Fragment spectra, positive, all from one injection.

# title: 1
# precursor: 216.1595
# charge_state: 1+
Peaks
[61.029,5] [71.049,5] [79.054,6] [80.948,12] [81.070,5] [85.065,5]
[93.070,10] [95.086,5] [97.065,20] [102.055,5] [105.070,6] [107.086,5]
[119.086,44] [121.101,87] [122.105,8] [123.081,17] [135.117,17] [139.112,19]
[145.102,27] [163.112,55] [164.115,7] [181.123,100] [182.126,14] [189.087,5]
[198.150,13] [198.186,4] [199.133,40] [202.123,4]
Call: Likely formula C11H18O3 ([M+NH4]+, ion C11H22NO3+). Estimated probability 0.97. It comes off at 3.0 min.
Peaks: 199.133 = C11H19O3+ (NH3 lost) | 198.150 = C11H20NO2+ (H2O lost) | 181.123 = C11H17O2+ (H2O + NH3 lost) | 163.112 = C11H15O+ (2 H2O + NH3 lost) | 145.102 = C11H13+ (H9NO3 lost) | 139.112 = C9H15O+ (C2H7NO2 lost) | 135.117 = C10H15+ (CH7NO3 lost) | 123.081 = C8H11O+ (C3H11NO2 lost) | 121.101 = C9H13+ (C2H9NO3 lost) | 119.086 = C9H11+ (C2H11NO3 lost) | 107.086 = C8H11+ (C3H11NO3 lost) | 105.070 = C8H9+ (C3H13NO3 lost) | 97.065 = C6H9O+ (C5H13NO2 lost) | 95.086 = C7H11+ (C4H11NO3 lost) | 93.070 = C7H9+ (C4H13NO3 lost) | 85.065 = C5H9O+ (C6H13NO2 lost) | 81.070 = C6H9+ (C5H13NO3 lost) | 79.054 = C6H7+ (C5H15NO3 lost) | 71.049 = C4H7O+ (C7H15NO2 lost) | 61.029 = C2H5O2+ (C9H17NO lost)
Structure candidates for C11H18O3 [M+NH4]+, most likely first: 5-(6-oxoheptyl)oxolan-2-one, CC(=O)CCCCCC1CCC(=O)O1 0.30 | undecane-2,5,10-trione, CC(=O)CCCCC(=O)CCC(C)=O 0.12 | CC(=O)CCCCC1OC(=O)CC1C (in silico) 0.04 | none of these 0.54

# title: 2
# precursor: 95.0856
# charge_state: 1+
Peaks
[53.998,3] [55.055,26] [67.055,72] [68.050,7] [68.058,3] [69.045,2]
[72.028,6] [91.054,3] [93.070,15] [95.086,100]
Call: Ion formula C7H11+; adduct and structure open. May be an in-source fragment. Estimated probability 1.00. It comes off at 3.0 min.
Peaks: 95.086 = precursor | 67.055 = C5H7+ (C2H4 lost) | 55.055 = C4H7+ (C3H4 lost)

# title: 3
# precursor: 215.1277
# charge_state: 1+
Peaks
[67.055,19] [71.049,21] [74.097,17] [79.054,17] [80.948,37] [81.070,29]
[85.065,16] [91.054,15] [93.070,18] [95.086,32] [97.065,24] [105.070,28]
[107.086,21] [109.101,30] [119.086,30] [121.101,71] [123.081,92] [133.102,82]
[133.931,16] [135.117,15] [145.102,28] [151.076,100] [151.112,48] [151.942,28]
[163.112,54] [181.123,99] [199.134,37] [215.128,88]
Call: Ion formula C11H19O4+; adduct and structure open. Estimated probability 0.95. It comes off at 3.0 min.
Peaks: 215.128 = precursor | 151.112 = C10H15O+ (CH2O2 + H2O lost) | 151.076 = C9H11O2+ (C2H8O2 lost) | 135.117 = C10H15+ (CH4O4 lost) | 133.102 = C10H13+ (CH6O4 lost) | 123.081 = C8H11O+ (C3H8O3 lost) | 121.101 = C9H13+ (C2H6O4 lost) | 119.086 = C9H11+ (C2H8O4 lost) | 109.101 = C8H13+ (C3H6O4 lost) | 107.086 = C8H11+ (C3H8O4 lost) | 105.070 = C8H9+ (C3H10O4 lost) | 97.065 = C6H9O+ (C5H10O3 lost) | 95.086 = C7H11+ (C4H8O4 lost) | 93.070 = C7H9+ (C4H10O4 lost) | 91.054 = C7H7+ (C4H12O4 lost) | 85.065 = C5H9O+ (C6H10O3 lost) | 81.070 = C6H9+ (C5H10O4 lost) | 79.054 = C6H7+ (C5H12O4 lost) | 71.049 = C4H7O+ (C7H12O3 lost) | 67.055 = C5H7+ (C6H12O4 lost)

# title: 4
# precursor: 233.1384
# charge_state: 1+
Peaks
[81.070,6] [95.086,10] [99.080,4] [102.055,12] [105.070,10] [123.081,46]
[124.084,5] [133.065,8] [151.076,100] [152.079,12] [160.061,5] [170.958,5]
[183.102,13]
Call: Likely formula C11H20O5 ([M+H]+, ion C11H21O5+). Estimated probability 0.95. It comes off at 3.1 min.
Peaks: 183.102 = C10H15O3+ (CH6O2 lost) | 151.076 = C9H11O2+ (C2H10O3 lost) | 133.065 = C9H9O+ (C2H12O4 lost) | 123.081 = C8H11O+ (C3H10O4 lost) | 105.070 = C8H9+ (C3H12O5 lost) | 99.080 = C6H11O+ (C5H10O4 lost) | 95.086 = C7H11+ (C4H10O5 lost) | 81.070 = C6H9+ (C5H12O5 lost)

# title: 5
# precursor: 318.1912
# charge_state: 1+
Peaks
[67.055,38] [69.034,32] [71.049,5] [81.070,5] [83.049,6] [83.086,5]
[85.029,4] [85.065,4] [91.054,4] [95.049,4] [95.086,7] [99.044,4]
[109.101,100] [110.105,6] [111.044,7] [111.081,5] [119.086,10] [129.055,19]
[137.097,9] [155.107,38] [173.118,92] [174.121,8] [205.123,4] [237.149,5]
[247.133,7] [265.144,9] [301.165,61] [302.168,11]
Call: Likely formula C15H24O6 ([M+NH4]+, ion C15H28NO6+). Estimated probability 0.99. It comes off at 3.1 min.
Peaks: 301.165 = C15H25O6+ (NH3 lost) | 265.144 = C15H21O4+ (2 H2O + NH3 lost) | 247.133 = C15H19O3+ (H9NO3 lost) | 237.149 = C14H21O3+ (CH7NO3 lost) | 205.123 = C13H17O2+ (C2H11NO4 lost) | 173.118 = C9H17O3+ (C6H11NO3 lost) | 155.107 = C9H15O2+ (C6H13NO4 lost) | 137.097 = C9H13O+ (C6H15NO5 lost) | 129.055 = C6H9O3+ (C9H19NO3 lost) | 119.086 = C9H11+ (C6H17NO6 lost) | 111.081 = C7H11O+ | 111.044 = C6H7O2+ | 109.101 = C8H13+ | 99.044 = C5H7O2+ | 95.086 = C7H11+ | 83.086 = C6H11+ | 83.049 = C5H7O+ | 81.070 = C6H9+ | 71.049 = C4H7O+ | 69.034 = C4H5O+ | 67.055 = C5H7+

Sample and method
Organism: Mus musculus
Instrument: Q Exactive
Study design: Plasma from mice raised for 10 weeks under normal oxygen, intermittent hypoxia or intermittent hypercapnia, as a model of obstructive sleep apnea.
Time: 10 weeks
Material: blood plasma
Study: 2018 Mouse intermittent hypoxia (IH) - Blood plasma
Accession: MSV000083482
